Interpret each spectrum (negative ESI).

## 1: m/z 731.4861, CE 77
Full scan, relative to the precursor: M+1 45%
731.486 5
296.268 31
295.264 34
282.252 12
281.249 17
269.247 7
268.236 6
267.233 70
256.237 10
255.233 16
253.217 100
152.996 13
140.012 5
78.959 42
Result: Head-group and chain ions give phosphatidylglycerol (or its isomer BMP): PG 16:1_17:1, C39H73O10P, [M-H]-. Chain lengths come from the fragments; sn-positions and double-bond positions are open. Retention time: 1.0 min.
Peak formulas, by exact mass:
  78.959 O3P-
  152.996 C3H6O5P-
  253.217 C16H29O2-
  255.233 C16H31O2-
  267.233 C17H31O2-
  281.249 C18H33O2-
  295.264 C19H35O2-
  731.486 precursor

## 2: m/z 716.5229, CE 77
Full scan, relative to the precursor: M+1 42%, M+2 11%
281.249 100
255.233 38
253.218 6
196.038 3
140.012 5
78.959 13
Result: Lipid: PE 16:0_18:1 (C39H76NO8P, [M-H]-). Retention time: 1.0 min.
Peak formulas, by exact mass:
  78.959 O3P-
  140.012 C2H7NO4P-
  253.218 C16H29O2-
  255.233 C16H31O2-
  281.249 C18H33O2-

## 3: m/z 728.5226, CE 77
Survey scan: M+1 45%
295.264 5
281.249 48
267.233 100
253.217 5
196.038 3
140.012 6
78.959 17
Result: PE 17:1_18:1, C40H76NO8P, [M-H]-; phosphatidylethanolamine by its class-specific fragments. Double-bond positions are not determined. Retention time: 1.0 min.
Peak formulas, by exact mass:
  78.959 O3P-
  140.012 C2H7NO4P-
  253.217 C16H29O2-
  267.233 C17H31O2-
  281.249 C18H33O2-
  295.264 C19H35O2-

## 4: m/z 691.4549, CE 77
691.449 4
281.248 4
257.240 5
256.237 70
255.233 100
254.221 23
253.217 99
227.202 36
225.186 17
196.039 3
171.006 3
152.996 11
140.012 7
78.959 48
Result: Likely formula C36H69O10P ([M-H]-, ion C36H68O10P-). Class: Glycerophospholipids. Retention time: 1.0 min.
Peak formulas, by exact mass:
  78.959 O3P-
  152.996 C3H6O5P-
  225.186 C14H25O2-
  227.202 C14H27O2-
  253.217 C16H29O2-
  255.233 C16H31O2-
  691.449 precursor

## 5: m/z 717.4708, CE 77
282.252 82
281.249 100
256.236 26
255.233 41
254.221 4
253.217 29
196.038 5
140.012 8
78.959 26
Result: Likely formula C38H71O10P ([M-H]-, ion C38H70O10P-). Class: Glycerophospholipids. Retention time: 1.0 min.
Peak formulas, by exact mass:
  78.959 O3P-
  253.217 C16H29O2-
  255.233 C16H31O2-
  281.249 C18H33O2-

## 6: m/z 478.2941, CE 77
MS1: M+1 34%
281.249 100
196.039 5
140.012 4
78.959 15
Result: Fragments are those of a lysophosphatidylethanolamine. Mass fits LPE 18:1, C23H46NO7P, as [M-H]-. Retention time: 1.0 min.
Peak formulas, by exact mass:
  78.959 O3P-
  196.039 C5H11NO5P-
  281.249 C18H33O2-

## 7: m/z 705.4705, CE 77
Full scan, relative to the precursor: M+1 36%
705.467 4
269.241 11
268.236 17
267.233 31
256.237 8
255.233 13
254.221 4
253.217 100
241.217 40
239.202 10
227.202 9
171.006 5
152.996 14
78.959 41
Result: Lipid: PG 15:0_16:1 (C37H71O10P, [M-H]-). Retention time: 1.0 min.
Peak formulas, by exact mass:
  78.959 O3P-
  152.996 C3H6O5P-
  171.006 C3H8O6P-
  227.202 C14H27O2-
  239.202 C15H27O2-
  241.217 C15H29O2-
  253.217 C16H29O2-
  255.233 C16H31O2-
  267.233 C17H31O2-
  705.467 precursor

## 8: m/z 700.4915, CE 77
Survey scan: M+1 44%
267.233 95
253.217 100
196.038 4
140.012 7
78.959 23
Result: Lipid: PE 16:1_17:1 (C38H72NO8P, [M-H]-). Retention time: 1.0 min.
Peak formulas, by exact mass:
  78.959 O3P-
  140.012 C2H7NO4P-
  253.217 C16H29O2-
  267.233 C17H31O2-

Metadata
Source: Escherichia coli
MS platform: Thermo Orbitrap Exploris 240
Preparation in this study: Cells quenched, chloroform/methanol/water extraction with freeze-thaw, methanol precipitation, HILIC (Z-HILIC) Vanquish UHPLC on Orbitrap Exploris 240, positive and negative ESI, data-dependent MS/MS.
This injection: dose: 4x MIC; time: 2 h; material: bacterial cell pellet; strain: clinical isolate
Title: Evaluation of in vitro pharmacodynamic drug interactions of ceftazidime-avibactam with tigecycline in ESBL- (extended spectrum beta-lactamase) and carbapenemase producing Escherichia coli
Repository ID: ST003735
